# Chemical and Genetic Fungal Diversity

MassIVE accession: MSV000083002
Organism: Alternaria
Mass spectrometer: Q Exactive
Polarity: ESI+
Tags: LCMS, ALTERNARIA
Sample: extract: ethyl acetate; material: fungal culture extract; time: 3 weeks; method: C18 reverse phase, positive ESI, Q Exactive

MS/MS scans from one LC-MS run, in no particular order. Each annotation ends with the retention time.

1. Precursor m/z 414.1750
57.0336	26	C3H5O+
58.0653	17	C3H8N+
71.0490	12	C4H7O+
73.0282	14	C3H5O2+
81.0333	9	C5H5O+
99.0438	75	C5H7O2+
101.0231	87	C4H5O3+
117.0544	15	C5H9O3+
143.0335	30	C6H7O4+
152.0337	9	C7H6NO3+
153.0905	37	C9H13O2+
154.0495	14	C7H8NO3+
161.0205	36
166.1225	9	C10H16NO+
181.0856	18	C10H13O3+
194.0806	11	C10H12NO3+
198.1120	100	C10H16NO3+
199.0596	12	C9H11O5+
210.1122	14	C11H16NO3+
214.1058	8	C10H16NO4+
217.0700	37	C9H13O6+
220.0696	14
222.1119	27	C12H16NO3+
224.1274	28	C12H18NO3+
226.1071	13	C11H16NO4+
240.1224	90	C12H18NO4+
245.0687	12
250.1430	70	C14H20NO3+
251.1464	9
263.0794	9
278.1380	92	C15H20NO4+
279.1417	9
296.1483	29	C15H22NO5+
312.1691	11
396.1637	13	C19H26NO8+ loss of H2O
414.1745	81	precursor
2. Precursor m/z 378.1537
83.0490	5	C5H7O+
97.0282	11	C5H5O2+
99.0677	3
100.0754	30	C5H10NO+
101.0596	9	C5H9O2+
107.0487	8	C7H7O+
119.0488	10	C8H7O+
121.0643	3
123.0437	20	C7H7O2+
136.0755	12	C8H10NO+
147.0437	16	C9H7O2+
148.0753	47	C9H10NO+
151.0724	3
153.0880	6
162.0909	4	C10H12NO+
165.0542	53	C9H9O3+
165.0872	6
176.0702	16	C10H10NO2+
182.0808	13	C9H12NO3+
192.0475	7
192.1015	4	C11H14NO2+
194.0808	18	C10H12NO3+
195.0989	4
200.1062	6	C13H14NO+
208.0961	3
216.0469	6
218.1170	100	C13H16NO2+
219.1202	9
234.0576	6
236.1277	14	C13H18NO3+
246.1115	5	C14H16NO3+
264.1224	92	C14H18NO4+
265.1258	9
282.1325	3
332.1484	12	C18H22NO5+ loss of CH2O2
378.1527	23	precursor
3. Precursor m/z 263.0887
71.0490	2	C4H7O+
81.0697	4	C6H9+
83.0490	2	C5H7O+
91.0540	2	C7H7+
93.0697	3	C7H9+
95.0490	2	C6H7O+
95.0853	3	C7H11+
107.0852	3	C8H11+
109.1009	2	C8H13+
123.0437	2	C7H7O2+
123.1165	3	C9H15+
124.0389	2
125.0207	2	C4H6NaO3+
128.0617	2	C10H8+•
135.0803	3	C9H11O+
143.1056	2	C8H15O2+
145.0644	2	C10H9O+
147.0804	3	C10H11O+
151.0734	3	C7H12NaO2+
157.0644	6	C11H9O+
158.0721	2	C11H10O+•
159.0800	3	C11H11O+
160.0878	6	C11H12O+•
161.0206	5	C7H6NaO3+
161.0936	7	C9H14NaO+
163.0745	3	C10H11O2+
165.0901	2	C10H13O2+ loss of C2H3NaO3
173.0957	3
185.0593	5	C12H9O2+ loss of H7NaO3
189.0904	3	C12H13O2+ loss of H3NaO3
201.0902	3
203.0680	9	C10H12NaO3+ loss of C2H4O2
217.0845	5
221.0780	12	C10H14NaO4+ loss of C2H2O
245.0792	4
263.0885	100	precursor
4. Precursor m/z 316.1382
76.0755	10	C3H10NO+
81.0697	16	C6H9+
86.0597	6	C4H8NO+
86.0962	7	C5H12N+
95.0488	7	C6H7O+
99.0437	8	C5H7O2+
102.0911	53	C5H12NO+
110.0600	7	C6H8NO+
116.1067	68	C6H14NO+
123.1165	41	C9H15+
150.0907	7	C9H12NO+
152.0699	7	C8H10NO2+
156.0653	7	C7H10NO3+
156.1014	11	C8H14NO2+
166.0858	18	C9H12NO2+
168.0652	9	C8H10NO3+
182.0807	100	C9H12NO3+
184.0963	8	C9H14NO3+
188.0735	13
194.0808	10	C10H12NO3+
196.0962	9	C10H14NO3+
210.0757	8	C10H12NO4+
212.0912	15	C10H14NO4+
216.1225	12	C10H18NO4+
228.0862	7	C10H14NO5+ loss of C4H8O2
238.1068	9	C12H16NO4+ loss of C2H6O3
242.1015	13	C11H16NO5+ loss of C3H6O2
243.1090	10
252.0690	7
256.1172	15	C12H18NO5+ loss of C2H4O2
272.1478	9	C13H22NO5+ loss of CO2
274.0735	7
275.1051	10
288.1439	8	C13H22NO6+ loss of CO
298.1286	13	C14H20NO6+ loss of H2O
316.1388	37	precursor
5. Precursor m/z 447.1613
95.0490	2
121.0285	3
121.0648	1
139.0379	2
161.0590	1
177.0538	2
179.0700	2
191.0698	3
192.0778	11	C11H12O3+•
193.0817	2
207.0642	1
217.0471	8	C10H10NaO4+
221.0779	66	C10H14NaO4+
222.0727	8
235.0585	1
249.0728	90	C11H14NaO5+
250.0762	6
267.0835	2
353.0993	1
371.1111	2
374.0338	1
385.0499	2
415.1337	3
416.1317	2
447.1613	100	precursor
6. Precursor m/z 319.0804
95.0489	2
101.0596	2
119.0852	2
121.0645	4
137.0592	2
137.0959	2
144.0564	3
153.0176	2
155.0486	3
159.0800	2
161.0956	2
163.0724	3
169.0640	3
183.0437	32	C12H7O2+
184.0486	3
187.0750	12	C12H11O2+
197.0593	5	C13H9O2+
200.0462	7
200.0698	2
204.1019	2
213.0540	4	C13H9O3+
214.0617	7
215.0697	100	C13H11O3+
216.0734	8
232.0723	3
241.0487	5	C14H9O4+ loss of C2H6O3
247.0958	17	C14H15O4+ loss of C2O3
258.0518	11	C14H10O5+•
259.0591	11	C14H11O5+ loss of C2H4O2
272.0802	5
273.0751	72	C15H13O5+ loss of CH2O2
274.0782	9
287.0546	2
300.1222	2
301.0724	8
319.0806	35	precursor
7. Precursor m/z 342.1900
55.0543	2
69.0334	2
69.0698	2
74.0963	18	C4H12N+
83.0490	3
84.0807	2
86.0962	11	C5H12N+
97.0282	10	C5H5O2+
98.0598	2
98.0962	2
99.0677	4
101.0595	5	C5H9O2+
102.0547	34	C4H8NO2+
112.0753	2
112.1116	2
126.0910	8	C7H12NO+
130.0497	1
130.1225	5	C7H16NO+
140.1429	2
142.1223	3
146.1172	17	C7H16NO2+
150.1275	2
158.1172	12	C8H16NO2+
168.1379	100	C10H18NO+
169.1414	6
172.0963	15	C8H14NO3+
172.1326	2
179.0698	2
186.1485	9	C10H20NO2+
200.1643	4
228.1589	97	C12H22NO3+
229.1623	7
246.1695	4
282.1693	10	C15H24NO4+ loss of C2H4O2
324.1800	2
342.1936	28	precursor

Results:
1 (414.1750): Composition C19H28NO9+; not identified further. Retention time: 3.45 min.
2 (378.1537): Composition C19H24NO7+; not identified further. Class: Carboxylic acids and derivatives. Retention time: 2.88 min.
3 (263.0887): Ion C12H16NaO5+, likely [M+Na]+ of C12H16O5; structure open. (p = 0.96). Retention time: 3.32 min.
4 (316.1382): Composition C14H22NO7+; not identified further. (p = 0.99). Retention time: 2.86 min.
5 (447.1613): Ion C21H28NaO9+, likely [M+Na]+ of C21H28O9; structure open. Class: Prenol lipids. (p = 0.95). Retention time: 3.82 min.
6 (319.0804): Ion C16H15O7+, likely [M+H]+ of C16H14O7; structure open. Retention time: 3.61 min.
Possible structures for C16H14O7 [M+H]+ (probability): COc1cc(C=O)cc(-c2cc(C(=O)O)cc(OC)c2O)c1O (in silico), p=11%; none of these, p=89%
7 (342.1900): Best ion formula, uncertain: C17H28NO6+. Retention time: 3.63 min.
